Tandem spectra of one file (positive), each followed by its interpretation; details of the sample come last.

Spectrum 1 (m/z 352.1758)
306.1707 100 C17H24NO4+ (CH2O2 lost)
352.1765 73 C18H26NO6+ (precursor)
173.0601 53 C11H9O2+
288.1615 15 C17H22NO3+ (CH2O2 + H2O lost)
289.1440 15 C17H21O4+ (CH5NO2 lost)
253.1229 14 C17H17O2+ (CH9NO4 lost)
120.0813 11 C8H10N+
194.0819 10 C10H12NO3+
271.1336 8 C17H19O3+ (CH7NO3 lost)
264.1713 8
Which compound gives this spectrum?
Likely formula C18H25NO6 ([M+H]+, ion C18H26NO6+). (p = 0.85). RT = 9.6 min.
Chance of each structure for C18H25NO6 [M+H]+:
O=C(O)CCCCCCCC1NC(C(=O)O)Cc2cc(O)c(O)cc21 (in silico), p=0.15
not listed, p=0.85

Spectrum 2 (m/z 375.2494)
84.0815 100 C5H10N+
147.1131 52 C6H15N2O2+
357.2390 51 C18H33N2O5+ (H2O lost)
216.1135 50
132.0812 44 C9H10N+
187.0872 33 C11H11N2O+
130.0867 31 C6H12NO2+
86.0971 25 C5H12N+
159.0921 25 C10H11N2+
188.0712 25 C11H10NO2+
Best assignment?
Likely formula C18H34N2O6 ([M+H]+, ion C18H35N2O6+). (p = 0.96). RT = 9.6 min

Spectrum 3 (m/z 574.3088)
86.0971 100 C5H12N+
187.1082 94 C8H15N2O3+
215.1033 58 C9H15N2O4+
72.0816 38 C4H10N+
201.1240 30 C9H17N2O3+
229.1186 25 C10H17N2O4+
215.1385 25
213.1239 24 C10H17N2O3+
70.0660 20 C4H8N+
118.0867 16 C5H12NO2+
What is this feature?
Likely formula C25H43N5O10 ([M+H]+, ion C25H44N5O10+). Likely class: Polypeptides. (p = 0.99). RT = 9.7 min

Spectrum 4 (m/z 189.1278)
189.1278 100 C13H17O+ (precursor)
171.1172 48 C13H15+ (H2O lost)
147.1172 36 C11H15+ (C2H2O lost)
145.1015 27 C11H13+ (C2H4O lost)
156.0938 20 C12H12+•
119.0860 17 C9H11+ (C4H6O lost)
106.9051 13
159.1171 11 C12H15+ (CH2O lost)
147.0641 11
105.0703 10 C8H9+ (C5H8O lost)
Annotation?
The ion is C13H17O+. (p = 1.00). RT = 9.7 min

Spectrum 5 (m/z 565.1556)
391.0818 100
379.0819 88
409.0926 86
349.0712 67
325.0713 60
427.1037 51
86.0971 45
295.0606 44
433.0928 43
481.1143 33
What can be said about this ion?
Not annotated. RT = 9.7 min

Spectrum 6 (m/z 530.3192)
86.0971 100 C5H12N+
72.0816 33 C4H10N+
286.1406 26 C12H20N3O5+
201.1240 25 C9H17N2O3+
187.0719 23 C7H11N2O4+
143.1183 22 C7H15N2O+
171.1132 20 C8H15N2O2+
229.1189 11 C10H17N2O4+
70.0660 11 C4H8N+
84.0815 8 C5H10N+
What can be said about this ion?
The ion is C24H44N5O8+. Likely class: Carboxylic acids and derivatives. (p = 0.99). RT = 9.7 min

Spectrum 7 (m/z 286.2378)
286.2377 100 C16H32NO3+ (precursor)
268.2274 45 C16H30NO2+ (H2O lost)
227.0706 10
250.2170 3 C16H28NO+ (2 H2O lost)
269.2310 1
70.0659 1
199.0760 1
95.0861 1
81.0706 1
165.0550 1
What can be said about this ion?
Likely formula C16H31NO3 ([M+H]+, ion C16H32NO3+). (p = 0.94). RT = 9.7 min.
Chance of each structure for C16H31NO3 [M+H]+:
CC1NC(CCCCCCCCCC(=O)O)CCC1O (in silico), p=0.14
not listed, p=0.86

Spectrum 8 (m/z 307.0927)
157.0764 100 C10H9N2+
158.0604 95 C10H8NO+
175.0871 75 C10H11N2O+
130.0656 51 C9H8N+
261.0878 23 C13H13N2O4+ (CH2O2 lost)
243.0771 19 C13H11N2O3+ (CH2O2 + H2O lost)
201.0667 10 C11H9N2O2+
146.0604 9 C9H8NO+
203.0823 7 C11H11N2O2+
221.0920 6 C11H13N2O3+ (C3H2O3 lost)
Which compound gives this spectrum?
Likely formula C14H14N2O6 ([M+H]+, ion C14H15N2O6+). (p = 0.97). RT = 9.8 min

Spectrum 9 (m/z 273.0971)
140.0471 100 C7H8O3+•
155.0706 98 C8H11O3+
184.0371 71 C8H8O5+•
199.0607 68 C9H11O5+ (C3H6O2 lost)
123.0445 30 C7H7O2+
181.0501 23 C9H9O4+ (C3H8O3 lost)
95.0498 13 C6H7O+
57.0345 10 C3H5O+
213.0665 9
125.0966 9 C8H13O+
Annotation?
Likely formula C12H16O7 ([M+H]+, ion C12H17O7+). Likely class: Benzene and substituted derivatives. (p = 0.97). RT = 9.8 min.
Chance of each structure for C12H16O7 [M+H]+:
COc1cc(C(=O)O)cc(OC)c1OCC(O)CO (in silico), p=0.13
2,3-dihydroxypropyl 4-hydroxy-3,5-dimethoxybenzoate, COc1cc(C(=O)OCC(O)CO)cc(OC)c1O, p=0.10
COc1cc(C(=O)OC(CO)CO)cc(OC)c1O, p=0.10
COc1cc(C(=O)O)cc(OC)c1OC(CO)CO (in silico), p=0.03
not listed, p=0.64

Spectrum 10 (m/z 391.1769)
159.0920 100 C10H11N2+
245.0926 56 C13H13N2O3+
86.0971 55 C5H12N+
130.0656 39 C9H8N+
170.0604 30 C11H8NO+
149.0237 29 C8H5O3+
308.2592 26
70.0660 23 C4H8N+
132.0812 18 C9H10N+
199.1811 16
Which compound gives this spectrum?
Tentative: H-trp-trp-oh (C22H22N4O3, [M+H]+), NC(Cc1c[nH]c2ccccc12)C(=O)NC(Cc1c[nH]c2ccccc12)C(=O)O, or a close isomer. Compound class: Carboxylic acids and derivatives. RT = 9.8 min

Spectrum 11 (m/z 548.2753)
201.1238 100 C9H17N2O3+
229.1186 90 C10H17N2O4+
104.0534 85 C4H10NS+
86.0971 59 C5H12N+
217.1369 32
70.0660 26 C4H8N+
245.1314 13
56.0504 13 C3H6N+
120.0812 12 C8H10N+
189.1241 11 C8H17N2O3+
What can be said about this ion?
Likely formula C23H41N5O8S ([M+H]+, ion C23H42N5O8S+). (p = 0.99). RT = 9.8 min

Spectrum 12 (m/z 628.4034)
86.0971 100 C5H12N+
228.1345 49 C10H18N3O3+
185.1653 39 C10H21N2O+
72.0815 33 C4H10N+
189.1238 24 C8H17N2O3+
313.2240 23 C15H29N4O3+
213.1601 19 C11H21N2O2+
327.2033 18
171.1131 16 C8H15N2O2+
143.1182 16 C7H15N2O+
What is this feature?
Likely formula C29H53N7O8 ([M+H]+, ion C29H54N7O8+). Likely class: Polypeptides. (p = 0.99). RT = 9.8 min

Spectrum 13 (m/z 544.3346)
215.1030 100 C9H15N2O4+
72.0816 67 C4H10N+
187.1081 57 C8H15N2O3+
86.0971 56 C5H12N+
314.1718 21 C14H24N3O5+
171.1495 19 C9H19N2O+
201.1239 16 C9H17N2O3+
143.1182 15 C7H15N2O+
171.1132 15 C8H15N2O2+
70.0660 12 C4H8N+
Best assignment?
Likely formula C25H45N5O8 ([M+H]+, ion C25H46N5O8+). (p = 0.99). RT = 9.8 min

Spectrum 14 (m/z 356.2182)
173.0927 100 C7H13N2O3+
116.0712 87 C5H10NO2+
255.1711 64 C13H23N2O3+
169.1342 49 C9H17N2O+
85.0292 40 C4H5O2+
213.1604 40 C11H21N2O2+
197.1292 37 C10H17N2O2+
70.0660 33 C4H8N+
86.0972 31 C5H12N+
84.0815 31 C5H10N+
Annotation?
Best ion formula, uncertain: C17H30N3O5+. (p = 0.54). RT = 9.8 min

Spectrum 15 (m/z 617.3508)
72.0816 100 C4H10N+
86.0971 49 C5H12N+
272.1246 48 C11H18N3O5+
244.1296 26 C10H18N3O4+
215.1395 22 C10H19N2O3+
233.1500 16 C10H21N2O4+
187.1446 15 C9H19N2O2+
173.0561 12 C6H9N2O4+
227.1031 4 C10H15N2O4+
74.0608 4 C3H8NO+
Best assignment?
The ion is C27H49N6O10+. (p = 0.93). RT = 9.8 min

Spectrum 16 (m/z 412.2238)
120.0812 100 C8H10N+
219.1495 86 C13H19N2O+
72.0816 43 C4H10N+
70.0660 15 C4H8N+
358.1857 13
166.0865 8 C9H12NO2+
357.1821 7 C20H25N2O4+ (C3H5N lost)
247.1447 7 C14H19N2O2+
86.0971 7 C5H12N+
85.0291 6 C4H5O2+
What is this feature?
Likely formula C23H29N3O4 ([M+H]+, ion C23H30N3O4+). (p = 0.93). RT = 9.8 min.
Chance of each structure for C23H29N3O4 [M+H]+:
Val-Phe-Phe, CC(C)C(N)C(=O)NC(Cc1ccccc1)C(=O)NC(Cc1ccccc1)C(=O)O, p=0.08
Phe-Val-Phe, CC(C)C(NC(=O)C(N)Cc1ccccc1)C(=O)NC(Cc1ccccc1)C(=O)O, p=0.04
not listed, p=0.88

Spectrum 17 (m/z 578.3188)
120.0811 100 C8H10N+
334.1403 69 C16H20N3O5+
86.0971 64 C5H12N+
277.1188 63 C14H17N2O4+
249.1237 56 C13H17N2O3+
143.1182 44 C7H15N2O+
171.1131 23 C8H15N2O2+
132.1022 13 C6H14NO2+
187.0718 9 C7H11N2O4+
186.0918 8 C12H12NO+
Identity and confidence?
Likely formula C28H43N5O8 ([M+H]+, ion C28H44N5O8+). Likely class: Polypeptides. (p = 0.98). RT = 9.8 min

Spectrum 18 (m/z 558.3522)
86.0971 100 C5H12N+
185.1289 89 C9H17N2O2+
157.1339 84 C8H17N2O+
215.1401 22 C10H19N2O3+
132.1023 21 C6H14NO2+
314.1722 20 C14H24N3O5+
70.0660 16 C4H8N+
72.0816 15 C4H10N+
227.1759 13 C12H23N2O2+
243.1345 13 C11H19N2O4+
What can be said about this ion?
Likely formula C26H47N5O8 ([M+H]+, ion C26H48N5O8+). Likely class: Carboxylic acids and derivatives. (p = 0.98). RT = 9.8 min

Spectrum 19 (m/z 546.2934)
86.0971 100 C5H12N+
301.1552 38 C17H21N2O3+
199.1810 29 C11H23N2O+
159.0919 25 C10H11N2+
188.0710 24 C11H10NO2+
205.0977 21 C11H13N2O2+
320.1249 12 C15H18N3O5+
130.0654 11 C9H8N+
70.0660 9 C4H8N+
144.0811 8 C10H10N+
Best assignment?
Likely formula C27H39N5O7 ([M+H]+, ion C27H40N5O7+). Likely class: Polypeptides. (p = 1.00). RT = 9.8 min

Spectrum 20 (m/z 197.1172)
113.0602 100 C6H9O2+ (C5H8O lost)
137.0965 78 C9H13O+ (C2H4O2 lost)
133.1016 78 C10H13+ (CH2O2 + H2O lost)
197.1177 55 C11H17O3+ (precursor)
151.0394 42
83.0499 35 C5H7O+
179.1070 34 C11H15O2+ (H2O lost)
109.1017 28 C8H13+ (C3H4O3 lost)
179.0708 22
137.0603 20 C8H9O2+ (C3H8O lost)
Which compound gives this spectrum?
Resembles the [M+H-H2O]+ spectrum of 3-hydroxy-4-decenoic acid (CCCCCC=CC(O)CC(=O)O, m/z 169.1223); the precursor differs by +CO. Ion formula C11H17O3+. The link is tentative. RT = 9.8 min

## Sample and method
Source: Mus musculus
Acquired on: Q-Exactive
Study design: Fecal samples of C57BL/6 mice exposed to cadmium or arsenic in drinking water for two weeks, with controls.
This injection: material: feces; strain: C57BL/6; medium: drinking water; time: 2 weeks exposure; method: nanoLC Q-Exactive positive DDA
Project: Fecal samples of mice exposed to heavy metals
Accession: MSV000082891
